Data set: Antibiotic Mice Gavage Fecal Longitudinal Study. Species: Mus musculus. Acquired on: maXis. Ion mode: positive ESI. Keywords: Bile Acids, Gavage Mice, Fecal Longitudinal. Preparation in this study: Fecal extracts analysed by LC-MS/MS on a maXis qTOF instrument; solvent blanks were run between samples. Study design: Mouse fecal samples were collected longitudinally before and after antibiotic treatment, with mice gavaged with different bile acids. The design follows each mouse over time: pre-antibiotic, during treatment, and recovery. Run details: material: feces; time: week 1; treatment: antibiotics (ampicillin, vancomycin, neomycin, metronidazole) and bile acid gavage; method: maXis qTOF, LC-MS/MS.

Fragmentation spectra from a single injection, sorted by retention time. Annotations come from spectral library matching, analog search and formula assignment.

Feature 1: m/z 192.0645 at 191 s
Strong (> 40 %) at m/z 128.0490 [C9H6N+ (loss of CH2O2 + H2O)] 146.0586.
Medium (10–40 %) at m/z 91.0531 104.0489 [C7H6N+ (loss of C3H4O3)] 129.0525 132.0439 [C8H6NO+ (loss of C2H4O2)].
Weak (≤ 10 %) at m/z 103.0531 117.0538 118.0653 [C8H8N+ (loss of C2H2O3)] 130.0496.
Assignment: The ion is C10H10NO3+. This ion alone may not settle the call. (p = 0.96)

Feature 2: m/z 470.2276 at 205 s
Strong (> 40 %) at m/z 163.0389 [C9H7O3+] 220.0968 [C12H14NO3+].
Medium (10–40 %) at m/z 164.0426 221.0982 237.1225 291.1686 308.1930.
Weak (≤ 10 %) at m/z 116.0747 292.1687 309.1974.
Assignment: Level 3: C25H31N3O6 | [M+H]+ | Di-caffeoyl-spermidine or isomer | c1cc(C=CC(=O)NCCCNCCCCNC(=O)C=Cc2ccc(O)c(O)c2)cc(O)c1O

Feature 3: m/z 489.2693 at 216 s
Strong (> 40 %) at m/z 199.1431 [C10H19N2O2+].
Medium (10–40 %) at m/z 98.0951 116.0685 120.0802 [C8H10N+] 171.1465 227.1395 [C11H19N2O3+].
Weak (≤ 10 %) at m/z 179.0616 200.1458 231.1337 [C10H19N2O4+] 263.1372.
Assignment: The ion is C25H37N4O6+. (p = 0.95)

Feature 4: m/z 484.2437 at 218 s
Strong (> 40 %) at m/z 163.0386 [C9H7O3+] 177.0547 [C10H9O3+] 234.1118 [C13H16NO3+].
Medium (10–40 %) at m/z 145.0268 178.0598 220.0954 235.1147 308.1977 [C16H26N3O3+] 322.2132 [C17H28N3O3+].
Weak (≤ 10 %) at m/z 147.0461.
Assignment: [M+H]+ of C26H33N3O6: Caffeoyl,feruloyl-spermidine, COc1cc(C=CC(=O)NCCCCNCCCNC(=O)C=Cc2ccc(O)c(O)c2)ccc1O, or an isomer much like it. (p = 0.92).
Structure candidates for C26H33N3O6 [M+H]+, most likely first: 0.18 Caffeoyl,feruloyl-spermidine, COc1cc(C=CC(=O)NCCCCNCCCNC(=O)C=Cc2ccc(O)c(O)c2)ccc1O | 0.03 COc1cc(C=CC(=O)N(CCCCN)CCCNC(=O)C=Cc2ccc(O)c(O)c2)ccc1O (in silico) | 0.79 not listed

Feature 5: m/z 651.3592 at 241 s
Strong (> 40 %) at m/z 264.1220 [C14H18NO4+] 311.1747 [C19H23N2O2+] 339.1693 [C20H23N2O3+] 341.1848 [C20H25N2O3+] 359.1959 [C20H27N2O4+] 369.1800 [C21H25N2O4+] 377.2061 [C20H29N2O5+] 387.1906 [C21H27N2O5+].
Medium (10–40 %) at m/z 229.1534 282.1320.
Assignment: Likely formula C32H50N4O10 ([M+H]+, ion C32H51N4O10+). Likely class: Carboxylic acids and derivatives. (p = 0.94).
Structure candidates for C32H50N4O10 [M+H]+, most likely first: 0.18 CC(C)CC(NC(=O)C(Cc1ccccc1)NCC(=O)C(O)C(O)C(O)CO)C(=O)NC(CC(C)C)C(=O)N1CCCC1C(=O)O (in silico) | 0.82 not listed

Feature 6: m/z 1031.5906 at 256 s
Strong (> 40 %) at m/z 480.2764.
Medium (10–40 %) at m/z 462.2651 481.2799 498.2856.
Weak (≤ 10 %) at m/z 337.2493 [C19H33N2O3+] 463.2644 482.2763 499.2914 516.2959 1031.5844 [C52H91N2O14S2+ precursor].
Assignment: The ion is C52H91N2O14S2+. Likely class: Steroids and steroid derivatives. (p = 1.00).
Structure candidates for C26H45NO7S [2M+H]+, most likely first: 0.30 taurohyocholic acid, CC(CCC(=O)NCCS(=O)(=O)O)C1CCC2C3C(O)C(O)C4CC(O)CCC4(C)C3CCC12C | 0.70 not listed

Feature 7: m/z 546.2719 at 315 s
Strong (> 40 %) at m/z 123.0433 [C7H7O2+] 305.2095 466.3147 [C26H44NO6+ (loss of SO3)].
Medium (10–40 %) at m/z 85.0285 [C4H5O2+] 306.2082 407.2434 [C23H35O6+] 467.3260.
Weak (≤ 10 %) at m/z 147.0427 277.2152 [C18H29O2+] 468.3268.
Assignment: Likely formula C26H43NO9S ([M+H]+, ion C26H44NO9S+). (p = 0.92).
Structure candidates for C26H43NO9S [M+H]+, most likely first: 0.22 C[N+](C)(C)CC(CC(=O)[O-])OC(=O)CCCCCCCCCCCCc1cc(O)cc(OS(=O)(=O)O)c1 (in silico) | 0.78 not listed

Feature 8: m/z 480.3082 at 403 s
Strong (> 40 %) at m/z 339.2874.
Medium (10–40 %) at m/z 84.0933 308.2966.
Weak (≤ 10 %) at m/z 86.0968 91.0492 95.0780 124.0266 155.0110 [C3H8O5P+] 177.1203 340.2900.
Assignment: Fragments are those of a lysophosphatidylethanolamine. Mass fits LPE 18:1, C23H46NO7P, as [M+H]+. Double-bond position and branching are not determined.

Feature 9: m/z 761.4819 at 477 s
Strong (> 40 %) at m/z 761.4847 [C42H66N4NaO7+ precursor].
Medium (10–40 %) at m/z 664.4281 [C37H59N3NaO6+ (loss of C5H7NO)].
Weak (≤ 10 %) at m/z 136.1179 295.1938 [C20H25NO+•] 307.2829 [C16H36N4Na+] 321.1680 403.2894 [C17H40N4NaO5+] 717.4462 [C41H62N2NaO7+ (loss of CH4N2)] 718.4413 [C40H61N3NaO7+ (loss of C2H5N)] 759.4859.
Assignment: Likely formula C42H66N4O7 ([M+Na]+, ion C42H66N4NaO7+). Likely class: Carboxylic acids and derivatives. This ion alone may not settle the call. (p = 0.92)

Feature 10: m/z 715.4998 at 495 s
Strong (> 40 %) at m/z 120.0787 263.1389 [C14H19N2O3+] 435.3604.
Medium (10–40 %) at m/z 86.0960 [C5H12N+] 116.0700 [C5H10NO2+] 233.1665 261.1628 [C20H21+] 264.1371 306.2775 [C18H34N4+•] 436.3567 [C30H46NO+].
Assignment: Likely formula C40H66N4O7 ([M+H]+, ion C40H67N4O7+). Likely class: Polypeptides. (p = 0.95)
